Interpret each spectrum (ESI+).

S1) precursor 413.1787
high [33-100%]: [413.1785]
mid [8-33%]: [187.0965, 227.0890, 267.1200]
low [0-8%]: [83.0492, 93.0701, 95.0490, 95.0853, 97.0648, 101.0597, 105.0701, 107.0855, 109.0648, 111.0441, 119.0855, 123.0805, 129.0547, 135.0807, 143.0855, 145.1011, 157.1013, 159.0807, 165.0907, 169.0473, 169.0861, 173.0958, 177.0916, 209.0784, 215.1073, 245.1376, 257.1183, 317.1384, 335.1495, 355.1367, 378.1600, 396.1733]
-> Likely formula C18H30O9 ([M+Na]+, ion C18H30NaO9+). Confidence 0.90. Observed at 6.8 min.
Peak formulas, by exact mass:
  83.0492 = C5H7O+
  93.0701 = C7H9+
  95.0490 = C6H7O+
  95.0853 = C7H11+
  97.0648 = C6H9O+
  101.0597 = C5H9O2+
  105.0701 = C8H9+
  107.0855 = C8H11+
  109.0648 = C7H9O+
  111.0441 = C6H7O2+
  119.0855 = C9H11+
  123.0805 = C8H11O+
  129.0547 = C6H9O3+
  135.0807 = C9H11O+
  143.0855 = C11H11+
  145.1011 = C11H13+
  157.1013 = C12H13+
  159.0807 = C11H11O+
  165.0907 = C10H13O2+
  169.0473 = C6H10NaO4+
  169.0861 = C9H13O3+
  173.0958 = C12H13O+
  177.0916 = C11H13O2+
  187.0965 = C9H15O4+
  209.0784 = C9H14NaO4+
  215.1073 = C14H15O2+
  227.0890 = C9H16NaO5+
  245.1376 = C12H21O5+
  257.1183 = C16H17O3+
  267.1200 = C12H20NaO5+
  317.1384 = C18H21O5+
  335.1495 = C18H23O6+
  355.1367 = C15H24NaO8+
  413.1785 = precursor

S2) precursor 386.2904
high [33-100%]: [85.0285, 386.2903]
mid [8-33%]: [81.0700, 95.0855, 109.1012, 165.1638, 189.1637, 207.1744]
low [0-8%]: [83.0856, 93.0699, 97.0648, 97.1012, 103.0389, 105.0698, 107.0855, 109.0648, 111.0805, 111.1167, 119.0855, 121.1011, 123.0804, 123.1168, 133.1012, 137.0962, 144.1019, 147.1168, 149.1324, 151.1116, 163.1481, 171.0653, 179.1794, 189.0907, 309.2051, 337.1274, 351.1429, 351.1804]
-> Lipid: CAR 14:1;O (C21H39NO5, [M+H]+). The places of the oxygens and of any double bond are not determined. Observed at 6.7 min.
Peak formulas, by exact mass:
  81.0700 = C6H9+
  83.0856 = C6H11+
  85.0285 = C4H5O2+
  95.0855 = C7H11+
  97.1012 = C7H13+
  103.0389 = C4H7O3+
  107.0855 = C8H11+
  109.1012 = C8H13+
  123.0804 = C8H11O+
  123.1168 = C9H15+
  133.1012 = C10H13+
  144.1019 = C7H14NO2+
  147.1168 = C11H15+
  149.1324 = C11H17+
  163.1481 = C12H19+
  165.1638 = C12H21+
  189.1637 = C14H21+
  207.1744 = C14H23O+
  309.2051 = C18H29O4+
  386.2903 = precursor

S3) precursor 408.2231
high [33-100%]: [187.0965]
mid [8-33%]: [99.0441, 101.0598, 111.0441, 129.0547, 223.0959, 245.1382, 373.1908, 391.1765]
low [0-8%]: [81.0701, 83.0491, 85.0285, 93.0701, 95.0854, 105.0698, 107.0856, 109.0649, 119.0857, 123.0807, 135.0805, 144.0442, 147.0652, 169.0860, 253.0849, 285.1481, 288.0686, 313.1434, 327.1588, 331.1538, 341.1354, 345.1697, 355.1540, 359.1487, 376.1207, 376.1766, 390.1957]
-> Likely formula C18H30O9 ([M+NH4]+, ion C18H34NO9+). Class: Carboxylic acids and derivatives. Confidence 0.95. Observed at 6.7 min.
Possible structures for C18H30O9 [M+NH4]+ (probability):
  CC(COC(=O)CCCCC(=O)O)OCC(C)OC(=O)CCCCC(=O)O: 0.19
  CC(COCC(C)OC(=O)CCCCC(=O)O)OC(=O)CCCCC(=O)O (in silico): 0.08
  other: 0.73
Peak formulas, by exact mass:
  85.0285 = C4H5O2+
  99.0441 = C5H7O2+
  101.0598 = C5H9O2+
  111.0441 = C6H7O2+
  129.0547 = C6H9O3+
  135.0805 = C9H11O+
  169.0860 = C9H13O3+
  187.0965 = C9H15O4+
  223.0959 = C12H15O4+
  245.1382 = C12H21O5+

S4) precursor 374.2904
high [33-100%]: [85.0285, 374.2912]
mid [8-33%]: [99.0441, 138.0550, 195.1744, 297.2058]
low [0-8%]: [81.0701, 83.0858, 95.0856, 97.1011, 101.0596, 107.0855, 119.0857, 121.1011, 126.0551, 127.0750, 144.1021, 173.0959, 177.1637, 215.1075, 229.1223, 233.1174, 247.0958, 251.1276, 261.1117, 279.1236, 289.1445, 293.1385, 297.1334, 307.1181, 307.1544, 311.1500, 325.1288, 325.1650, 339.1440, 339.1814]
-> [M+H]+ of CAR 13:0;O, C20H39NO5 (rule-based lipid annotation). Observed at 6.8 min.
Peak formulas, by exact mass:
  81.0701 = C6H9+
  85.0285 = C4H5O2+
  97.1011 = C7H13+
  99.0441 = C5H7O2+
  107.0855 = C8H11+
  121.1011 = C9H13+
  138.0550 = C7H8NO2+
  177.1637 = C13H21+
  195.1744 = C13H23O+
  297.2058 = C17H29O4+
  374.2912 = precursor

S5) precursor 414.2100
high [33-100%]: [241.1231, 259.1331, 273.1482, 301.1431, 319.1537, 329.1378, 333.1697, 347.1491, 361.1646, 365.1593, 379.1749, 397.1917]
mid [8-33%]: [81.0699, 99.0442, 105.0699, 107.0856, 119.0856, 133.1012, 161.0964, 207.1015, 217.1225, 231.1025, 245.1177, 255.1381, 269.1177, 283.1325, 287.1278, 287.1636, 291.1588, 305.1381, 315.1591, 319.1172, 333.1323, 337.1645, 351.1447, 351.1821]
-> Likely formula C20H28O8 ([M+NH4]+, ion C20H32NO8+). Confidence 0.96. Observed at 6.8 min.
Peak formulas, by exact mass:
  81.0699 = C6H9+
  99.0442 = C5H7O2+
  105.0699 = C8H9+
  107.0856 = C8H11+
  119.0856 = C9H11+
  133.1012 = C10H13+
  161.0964 = C11H13O+
  207.1015 = C12H15O3+
  217.1225 = C14H17O2+
  255.1381 = C17H19O2+
  269.1177 = C17H17O3+
  273.1482 = C17H21O3+
  283.1325 = C18H19O3+
  287.1278 = C17H19O4+
  287.1636 = C18H23O3+
  291.1588 = C17H23O4+
  301.1431 = C18H21O4+
  305.1381 = C17H21O5+
  315.1591 = C19H23O4+
  319.1172 = C17H19O6+
  319.1537 = C18H23O5+
  329.1378 = C19H21O5+
  333.1323 = C18H21O6+
  333.1697 = C19H25O5+
  337.1645 = C18H25O6+
  347.1491 = C19H23O6+
  351.1447 = C18H23O7+
  361.1646 = C20H25O6+
  365.1593 = C19H25O7+
  379.1749 = C20H27O7+

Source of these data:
Source given for the study: environmental samples
Instrument: Q Exactive
Run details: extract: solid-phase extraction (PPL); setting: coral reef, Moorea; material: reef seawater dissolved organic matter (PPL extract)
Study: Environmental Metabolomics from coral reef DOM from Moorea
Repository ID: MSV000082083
